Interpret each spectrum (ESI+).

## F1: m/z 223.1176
73.029:999[C3H5O2+] 89.060:566[C4H9O2+] 133.086:163[C6H13O3+ loss of C3H6O3] 155.975:260 156.983:74 174.994:64 177.957:158 195.123:107[C8H19O5+ loss of CO] 199.996:79 200.972:215
What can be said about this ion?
Ion C9H19O6+, likely [M+H]+ of C9H18O6; structure open. Class: Carboxylic acids and derivatives. (p = 0.93). RT = 1.2 min.
Chance of each structure for C9H18O6 [M+H]+: 2-[2-[2-(2-hydroxyethoxy)ethoxy]ethoxy]ethyl formate, O=COCCOCCOCCOCCO (0.62); other (0.38)

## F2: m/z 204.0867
60.045:999[C2H6NO+] 84.044:184[C4H6NO+] 84.960:126 96.045:121[C5H6NO+] 114.055:174[C5H8NO2+ loss of C3H6O3] 123.080:245 126.055:315[C6H8NO2+ loss of C2H6O3] 138.055:146[C7H8NO2+ loss of CH6O3] 139.982:170 204.086:274[C8H14NO5+ (precursor)]
Annotation?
Ion formula C8H14NO5+; adduct and structure open. (p = 1.00). RT = 1.3 min

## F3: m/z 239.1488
73.029:65[C3H5O2+] 84.960:20 87.044:26 89.060:999[C4H9O2+] 107.070:29 133.086:389[C6H13O3+] 151.097:43[C6H15O4+ loss of C4H8O2] 177.112:43[C8H17O4+ loss of C2H6O2] 195.123:106[C8H19O5+ loss of C2H4O] 239.149:68[C10H23O6+ (precursor)]
Which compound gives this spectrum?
Ion formula C10H23O6+; adduct and structure open. Class: Organooxygen compounds. (p = 1.00). RT = 1.4 min

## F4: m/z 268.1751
73.029:999[C3H5O2+] 80.948:67 89.060:660[C4H9O2+] 99.044:69[C5H7O2+] 133.086:315[C6H13O3+] 195.123:73[C8H19O5+ loss of C3H7NO] 200.823:37 221.905:50 239.149:51[C10H23O6+ loss of CH3N] 254.826:46
Identity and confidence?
Ion C11H26NO6+, likely [M+NH4]+ of C11H22O6; structure open. (p = 0.98). RT = 1.4 min.
Chance of each structure for C11H22O6 [M+NH4]+: CCOCCOCCOCCOCCOC=O (in silico) (0.10); 3-[2-[2-[2-(2-hydroxyethoxy)ethoxy]ethoxy]ethoxy]propanal, O=CCCOCCOCCOCCOCCO (0.09); 2-[2-[2-[2-(oxiran-2-ylmethoxy)ethoxy]ethoxy]ethoxy]ethanol, OCCOCCOCCOCCOCC1CO1 (0.04); other (0.77)

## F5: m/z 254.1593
73.029:98[C3H5O2+] 84.960:107 87.044:999[C4H7O2+] 89.060:146[C4H9O2+] 131.071:116[C6H11O3+] 151.098:120 175.097:105[C8H15O4+ loss of C2H9NO2] 213.923:282 219.123:113[C10H19O5+ loss of H2O + NH3] 231.017:275
Identity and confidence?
Ion C10H24NO6+, likely [M+NH4]+ of C10H20O6; structure open. (p = 0.95). RT = 1.5 min.
Chance of each structure for C10H20O6 [M+NH4]+: O=CCOCCOCCOCCOCCO (0.15); 2-[2-[2-(2-hydroxyethoxy)ethoxy]ethoxy]ethyl acetate, CC(=O)OCCOCCOCCOCCO (in silico) (0.03); other (0.82)

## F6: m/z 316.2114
62.060:54[C2H8NO+] 81.070:70[C6H9+] 102.091:999[C5H12NO+] 115.039:47[C5H7O3+] 123.117:233[C9H15+] 316.212:522[C16H30NO5+ (precursor)]
Which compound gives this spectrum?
Ion C16H30NO5+, likely [M+H]+ of C16H29NO5; structure open. Class: Fatty Acyls. (p = 0.90). RT = 1.5 min.
Chance of each structure for C16H29NO5 [M+H]+: COC(=O)CCC(=O)OCCN1C(C)(C)CC(O)CC1(C)C (0.11); CC1(C)CC(OC(=O)CCCC(=O)O)CC(C)(C)N1CCO (in silico) (0.03); COC(=O)CCC(=O)OC1CC(C)(C)N(CCO)C(C)(C)C1 (in silico) (0.03); other (0.83)

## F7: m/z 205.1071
79.054:97[C6H7+] 81.070:209[C6H9+] 95.086:295[C7H11+] 105.070:91[C8H9+] 123.080:999[C8H11O+ loss of CH6O4] 133.065:79[C9H9O+ loss of H8O4] 141.091:158[C8H13O2+ loss of CH2O2 + H2O] 151.076:891[C9H11O2+ loss of 3 H2O] 169.086:110[C9H13O3+ loss of 2 H2O] 187.097:109[C9H15O4+ loss of H2O]
What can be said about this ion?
Ion C9H17O5+, likely [M+H]+ of C9H16O5; structure open. (p = 0.98). RT = 1.6 min.
Chance of each structure for C9H16O5 [M+H]+: 4-hydroxynonanedioic acid, O=C(O)CCCCC(O)CCC(=O)O (0.15); 3-hydroxynonanedioic acid, O=C(O)CCCCCC(O)CC(=O)O (in silico) (0.08); 2-hydroxynonanedioic acid, O=C(O)CCCCCCC(O)C(=O)O (0.07); other (0.70)

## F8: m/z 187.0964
55.935:59 79.054:141[C6H7+] 81.070:282[C6H9+] 95.086:424[C7H11+ loss of C2H4O4] 105.070:122[C8H9+ loss of CH6O4] 123.080:999[C8H11O+ loss of CH2O2 + H2O] 133.065:88[C9H9O+ loss of 3 H2O] 141.091:95[C8H13O2+ loss of CH2O2] 151.075:494[C9H11O2+ loss of 2 H2O] 163.940:50
Best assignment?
Ion formula C9H15O4+; adduct and structure open. (p = 1.00). RT = 1.7 min

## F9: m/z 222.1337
73.029:947[C3H5O2+] 81.070:161[C6H9+] 89.060:569[C4H9O2+] 123.080:659[C8H11O+ loss of CH9NO4] 141.091:219[C8H13O2+ loss of CH7NO3] 151.075:999[C9H11O2+ loss of H9NO3] 163.076:133 169.086:372[C9H13O3+ loss of 2 H2O + NH3] 176.981:137 187.097:484[C9H15O4+ loss of H2O + NH3]
Which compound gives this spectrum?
Ion C9H20NO5+, likely [M+NH4]+ of C9H16O5; structure open. (p = 0.98). RT = 1.7 min

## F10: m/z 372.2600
73.029:309[C3H5O2+] 80.948:31 87.044:41[C4H7O2+] 89.060:999[C4H9O2+] 90.063:26 133.086:684[C6H13O3+] 177.112:160[C8H17O4+] 283.175:26 327.201:317[C14H31O8+ loss of C2H7N] 372.261:20[C16H38NO8+ (precursor)]
Best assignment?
Ion C16H38NO8+, likely [M+NH4]+ of C16H34O8; structure open. Class: Organooxygen compounds. (p = 0.96). RT = 1.7 min.
Chance of each structure for C16H34O8 [M+NH4]+: CCOCCOCCOCCOCCOCCOCCOCCO (0.30); other (0.70)

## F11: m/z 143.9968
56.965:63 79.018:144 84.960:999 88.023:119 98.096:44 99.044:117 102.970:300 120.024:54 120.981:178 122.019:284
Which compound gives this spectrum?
Unassigned. RT = 1.7 min

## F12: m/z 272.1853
58.066:999[C3H8N+] 84.081:52[C5H10N+] 84.960:117 123.117:237[C9H15+] 140.143:90[C9H18N+] 192.911:55 202.108:84[C9H16NO4+ loss of C5H10] 258.169:47[C13H24NO4+ loss of CH2] 266.911:47 272.185:868[C14H26NO4+ (precursor)]
Identity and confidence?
Ion C14H26NO4+, likely [M+H]+ of C14H25NO4; structure open. (p = 0.97). RT = 1.7 min.
Chance of each structure for C14H25NO4 [M+H]+: COC(=O)CCC(=O)OC1CC(C)(C)NC(C)(C)C1 (0.30); CC1(C)CC(OC(=O)CCCC(=O)O)CC(C)(C)N1 (0.28); CC(CC(=O)OC1CC(C)(C)NC(C)(C)C1)C(=O)O (0.04); other (0.38)

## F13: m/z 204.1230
60.045:411 81.070:207[C6H9+] 95.085:198[C7H11+] 123.080:999[C8H11O+ loss of CH7NO3] 126.055:221 139.982:199 141.091:321[C8H13O2+ loss of CH5NO2] 151.075:266[C9H11O2+ loss of 2 H2O + NH3] 169.086:334[C9H13O3+ loss of H2O + NH3] 187.097:822[C9H15O4+ loss of NH3]
Which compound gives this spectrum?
Ion formula C9H18NO4+; adduct and structure open. (p = 1.00). RT = 1.8 min

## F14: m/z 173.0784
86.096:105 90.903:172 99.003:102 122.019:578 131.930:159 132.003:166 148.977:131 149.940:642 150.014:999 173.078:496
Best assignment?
No confident match or formula. RT = 1.9 min

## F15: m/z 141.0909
56.943:55 67.055:72[C5H7+ loss of C3H6O2] 72.937:106 90.948:86 95.086:999[C7H11+ loss of CH2O2] 97.065:451[C6H9O+ loss of C2H4O] 100.024:63 113.964:303 131.974:156 141.091:93[C8H13O2+ (precursor)]
What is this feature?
Ion formula C8H13O2+; adduct and structure open. (p = 0.99). RT = 1.9 min

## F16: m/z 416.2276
73.029:179[C3H5O2+] 81.070:81[C6H9+] 89.060:462[C4H9O2+] 123.117:352[C9H15+] 133.086:233[C6H13O3+] 145.050:147[C6H9O4+] 159.066:83[C7H11O4+] 202.107:999[C9H16NO4+] 216.123:414[C10H18NO4+] 416.228:522[C20H34NO8+ (precursor)]
What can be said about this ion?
Ion C20H34NO8+, likely [M+H]+ of C20H33NO8; structure open. (p = 0.93). RT = 1.9 min

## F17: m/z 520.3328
87.044:78[C4H7O2+] 89.060:999[C4H9O2+ (*CCOCCO)] 107.070:30 131.070:34[C6H11O3+] 133.086:643[C6H13O3+ (*CCOCCOCCO)] 177.112:185[C8H17O4+ (*CCOCCOCCOCCO)] 221.139:32[C10H21O5+ (*CCOCCOCCOCCOCCO)] 503.306:76[C22H47O12+ loss of NH3]
What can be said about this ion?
Level 2: undecaethylene glycol | C22H46O12 | [M+NH4]+ | OCCOCCOCCOCCOCCOCCOCCOCCOCCOCCOCCO. Class: Organic oxygen compounds / Organooxygen compounds. RT = 2.0 min

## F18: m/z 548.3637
52.986:50 87.044:64[C4H7O2+] 89.060:999[C4H9O2+] 103.039:112[C4H7O3+] 104.894:55 133.086:588[C6H13O3+] 177.112:154[C8H17O4+] 180.936:67 376.953:79
Annotation?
Ion C24H54NO12+, likely [M+NH4]+ of C24H50O12; structure open. Class: Organooxygen compounds. (p = 0.92). RT = 2.0 min.
Chance of each structure for C24H50O12 [M+NH4]+: CCOCCOCCOCCOCCOCCOCCOCCOCCOCCOCCOCCO (in silico) (0.13); other (0.87)

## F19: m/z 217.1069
55.055:82[C4H7+] 83.049:157[C5H7O+] 89.060:164[C4H9O2+] 101.060:165[C5H9O2+] 111.044:601[C6H7O2+] 129.055:250[C6H9O3+ loss of C4H8O2] 155.070:999[C8H11O3+ loss of C2H6O2] 173.081:998[C8H13O4+ loss of C2H4O] 199.096:104[C10H15O4+ loss of H2O] 217.107:907[C10H17O5+ (precursor)]
What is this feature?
Ion formula C10H17O5+; adduct and structure open. (p = 0.99). RT = 2.1 min

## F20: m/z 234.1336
89.060:74[C4H9O2+] 101.060:42[C5H9O2+] 111.044:252[C6H7O2+] 129.055:78[C6H9O3+] 155.070:363[C8H11O3+ loss of C2H9NO2] 173.081:579[C8H13O4+ loss of C2H7NO] 199.096:63[C10H15O4+ loss of H2O + NH3] 210.952:40 217.107:999[C10H17O5+ loss of NH3] 218.110:56
Identity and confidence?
Ion formula C10H20NO5+; adduct and structure open. (p = 1.00). RT = 2.1 min

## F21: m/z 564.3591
87.044:117[C4H7O2+] 89.060:999[C4H9O2+ (*CCOCCO)] 107.071:25 131.071:35[C6H11O3+] 133.086:707[C6H13O3+ (*CCOCCOCCO)] 177.112:185[C8H17O4+ (*CCOCCOCCOCCO)] 221.139:28[C10H21O5+ (*CCOCCOCCOCCOCCO)] 547.331:65[C24H51O13+ loss of NH3]
Which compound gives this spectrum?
C24H50O13, seen as [M+NH4]+. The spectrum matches dodecaethylene glycol, C(COCCOCCOCCOCCOCCOCCOCCOCCO)OCCOCCOCCO (MSI level 2). Class: Organooxygen compounds. RT = 2.1 min

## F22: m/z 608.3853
87.044:123[C4H7O2+] 89.060:999[C4H9O2+] 107.070:30 131.070:40 133.086:695[C6H13O3+] 175.096:31 177.112:188[C8H17O4+] 221.139:34[C10H21O5+] 591.361:46
What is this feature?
Formula C26H54O14, ion [M+NH4]+. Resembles HO-PEG13-OH (OCCOCCOCCOCCOCCOCCOCCOCCOCCOCCOCCOCCOCCO) but not peak for peak; possibly an isomer. RT = 2.2 min

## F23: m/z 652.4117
87.044:135[C4H7O2+] 89.060:999[C4H9O2+] 107.071:30 131.070:49[C6H11O3+] 133.086:614[C6H13O3+] 175.096:29[C8H15O4+] 177.112:166[C8H17O4+] 221.139:29[C10H21O5+] 635.388:24[C28H59O15+ loss of NH3]
Which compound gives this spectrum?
Formula C28H58O15, ion [M+NH4]+. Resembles HO-PEG14-OH (OCCOCCOCCOCCOCCOCCOCCOCCOCCOCCOCCOCCOCCOCCO) but not peak for peak; possibly an isomer. RT = 2.2 min

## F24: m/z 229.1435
71.086:246[C5H11+] 81.070:142[C6H9+] 95.086:301[C7H11+] 99.081:307[C6H11O+] 113.096:155[C7H13O+] 127.039:357[C6H7O3+] 133.102:268[C10H13+ loss of C2H8O4] 141.127:999[C9H17O+ loss of C3H4O3] 169.122:760[C10H17O2+ loss of C2H4O2] 211.133:248[C12H19O3+ loss of H2O]
What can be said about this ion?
Ion formula C12H21O4+; adduct and structure open. (p = 1.00). RT = 2.3 min

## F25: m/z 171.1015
55.055:943[C4H7+] 67.055:148[C5H7+] 69.034:89[C4H5O+] 69.070:143[C5H9+] 79.054:177[C6H7+ loss of C3H8O3] 81.070:191[C6H9+ loss of C3H6O3] 83.086:631[C6H11+ loss of C3H4O3] 97.101:999[C7H13+ loss of C2H2O3] 107.085:220[C8H11+ loss of CH2O2 + H2O] 125.096:277[C8H13O+ loss of CH2O2]
Which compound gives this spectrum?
Ion formula C9H15O3+; adduct and structure open. Class: Lactones. (p = 1.00). RT = 2.3 min

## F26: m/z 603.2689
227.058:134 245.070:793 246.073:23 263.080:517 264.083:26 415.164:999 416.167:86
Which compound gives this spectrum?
Not annotated. RT = 2.4 min

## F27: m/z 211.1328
67.055:169[C5H7+] 81.070:187[C6H9+] 85.101:337[C6H13+] 95.086:340[C7H11+] 99.044:156[C5H7O2+] 109.101:152[C8H13+] 113.096:154[C7H13O+ loss of C5H6O2] 127.039:999[C6H7O3+ loss of C6H12] 133.101:494[C10H13+ loss of C2H6O3] 211.133:446[C12H19O3+ (precursor)]
Which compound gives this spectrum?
Ion formula C12H19O3+; adduct and structure open. (p = 1.00). RT = 2.5 min

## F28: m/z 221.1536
71.086:70[C5H11+] 79.054:101[C6H7+] 105.070:84[C8H9+] 119.086:93[C9H11+] 123.080:102[C8H11O+ loss of C6H10O] 137.096:112[C9H13O+ loss of C5H8O] 161.133:100[C12H17+ loss of C2H4O2] 175.148:91[C13H19+ loss of CH2O2] 193.159:999[C13H21O+ loss of CO] 221.154:407[C14H21O2+ (precursor)]
What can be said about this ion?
Ion formula C14H21O2+; adduct and structure open. (p = 1.00). RT = 2.6 min

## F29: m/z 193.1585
58.066:137 71.086:227[C5H11+] 79.054:999[C6H7+] 99.080:159[C6H11O+ loss of C7H10] 105.070:164[C8H9+ loss of C5H12O] 119.086:134[C9H11+ loss of C4H10O] 133.101:372[C10H13+ loss of C3H8O] 135.044:355 175.148:204[C13H19+ loss of H2O] 193.159:413[C13H21O+ (precursor)]
What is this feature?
Ion formula C13H21O+; adduct and structure open. (p = 1.00). RT = 2.6 min

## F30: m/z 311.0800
92.049:181[C6H6N+] 108.044:274[C6H6NO+] 154.061:29[C6H8N3O2+] 155.069:50 156.011:586[C6H6NO2S+] 156.077:684[C6H10N3O2+] 218.023:113[C6H8N3O4S+ loss of C6H7N] 230.080:27 245.103:186[C12H13N4O2+ loss of H2O2S] 311.080:999[C12H15N4O4S+ (precursor)]
Annotation?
Putatively Sulfadimethoxine (C12H14N4O4S, [M+H]+): COc1cc(NS(=O)(=O)c2ccc(N)cc2)nc(OC)n1 Alternative with the same formula: Sulfadoxine (COc1ncnc(NS(=O)(=O)c2ccc(N)cc2)c1OC). Compound class: Benzenoids / Benzene and substituted derivatives. RT = 2.6 min

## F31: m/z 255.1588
81.034:170[C5H5O+] 87.044:226[C4H7O2+] 95.086:148[C7H11+] 155.107:198[C9H15O2+] 191.143:731[C13H19O+ loss of CH2O2 + H2O] 195.138:255[C12H19O2+ loss of C2H4O2] 219.138:509[C14H19O2+ loss of 2 H2O] 232.928:258 237.149:999[C14H21O3+ loss of H2O] 255.159:201[C14H23O4+ (precursor)]
Identity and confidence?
Ion formula C14H23O4+; adduct and structure open. (p = 0.99). RT = 2.7 min

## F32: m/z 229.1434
95.049:61[C6H7O+] 109.101:999[C8H13+] 123.117:142[C9H15+] 127.112:575[C8H15O+] 133.101:56[C10H13+ loss of C2H8O4] 137.096:121[C9H13O+ loss of C3H8O3] 161.096:89[C11H13O+ loss of CH8O3] 173.117:132[C9H17O3+ loss of C3H4O] 179.107:180[C11H15O2+ loss of CH6O2] 197.117:142[C11H17O3+ loss of CH4O]
What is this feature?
Ion C12H21O4+, likely [M+H]+ of C12H20O4; structure open. Class: Keto acids and derivatives. (p = 0.99). RT = 2.8 min

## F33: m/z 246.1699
109.101:999[C8H13+] 123.117:278[C9H15+] 124.087:172 127.112:868[C8H15O+] 155.106:133[C9H15O2+ loss of C3H9NO2] 161.096:142[C11H13O+ loss of CH11NO3] 173.117:306[C9H17O3+ loss of C3H7NO] 179.107:481[C11H15O2+ loss of CH9NO2] 197.117:982[C11H17O3+ loss of CH7NO] 211.133:387[C12H19O3+ loss of H2O + NH3]
Best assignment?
Ion formula C12H24NO4+; adduct and structure open. Class: Keto acids and derivatives. (p = 1.00). RT = 2.8 min

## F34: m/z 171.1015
57.070:153[C4H9+] 87.044:999[C4H7O2+ loss of C5H8O] 88.047:22 89.071:22 115.039:292[C5H7O3+ loss of C4H8] 133.050:40
Annotation?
Ion formula C9H15O3+; adduct and structure open. (p = 0.99). RT = 2.8 min

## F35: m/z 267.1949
69.070:175[C5H9+] 73.029:999[C3H5O2+] 89.060:919 109.101:145[C8H13+] 133.086:392 133.101:139[C10H13+] 143.071:252[C7H11O3+] 161.081:143 249.185:148[C16H25O2+ loss of H2O] 267.197:237[C16H27O3+ (precursor)]
Which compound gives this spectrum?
Ion formula C16H27O3+; adduct and structure open. (p = 0.99). RT = 2.9 min

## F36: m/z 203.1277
55.055:194[C4H7+] 60.045:95 83.086:222[C6H11+] 97.101:693[C7H13+] 107.086:265[C8H11+ loss of C2H8O4] 125.096:999[C8H13O+ loss of C2H6O3] 126.055:109 135.080:167[C9H11O+ loss of CH8O3] 153.091:94[C9H13O2+ loss of CH6O2] 203.128:372[C10H19O4+ (precursor)]
Annotation?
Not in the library, but it fragments like Azelaic acid (O=C(O)CCCCCCCC(=O)O) offset by +14.0157 = +CH2. So [M+H]+ of C10H18O4. Probably one more CH2 (methylated form or homolog); the site is not known. The scaffold is a hypothesis. RT = 2.9 min

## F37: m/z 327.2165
89.060:443 97.065:161[C6H9O+] 133.086:259 149.096:500[C10H13O+] 165.091:199[C10H13O2+] 165.127:541[C11H17O+] 177.091:999[C11H13O2+] 195.102:617[C11H15O3+] 273.185:356[C18H25O2+ loss of 3 H2O] 291.195:765[C18H27O3+ loss of 2 H2O]
What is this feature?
Ion formula C18H31O5+; adduct and structure open. (p = 1.00). RT = 3.0 min

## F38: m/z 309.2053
80.948:245 87.044:192[C4H7O2+] 97.065:245[C6H9O+] 149.096:535[C10H13O+] 165.091:209[C10H13O2+] 177.091:992[C11H13O2+] 195.102:999[C11H15O3+] 273.185:357[C18H25O2+ loss of 2 H2O] 291.195:661[C18H27O3+ loss of H2O] 309.206:270[C18H29O4+ (precursor)]
What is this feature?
Ion formula C18H29O4+; adduct and structure open. (p = 1.00). RT = 3.0 min

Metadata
Source given for the study: environmental samples
Mass spectrometer: Q Exactive
Preparation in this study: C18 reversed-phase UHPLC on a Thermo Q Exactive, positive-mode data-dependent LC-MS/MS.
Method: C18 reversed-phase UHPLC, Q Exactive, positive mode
Study: EMP 500 Metabolomics
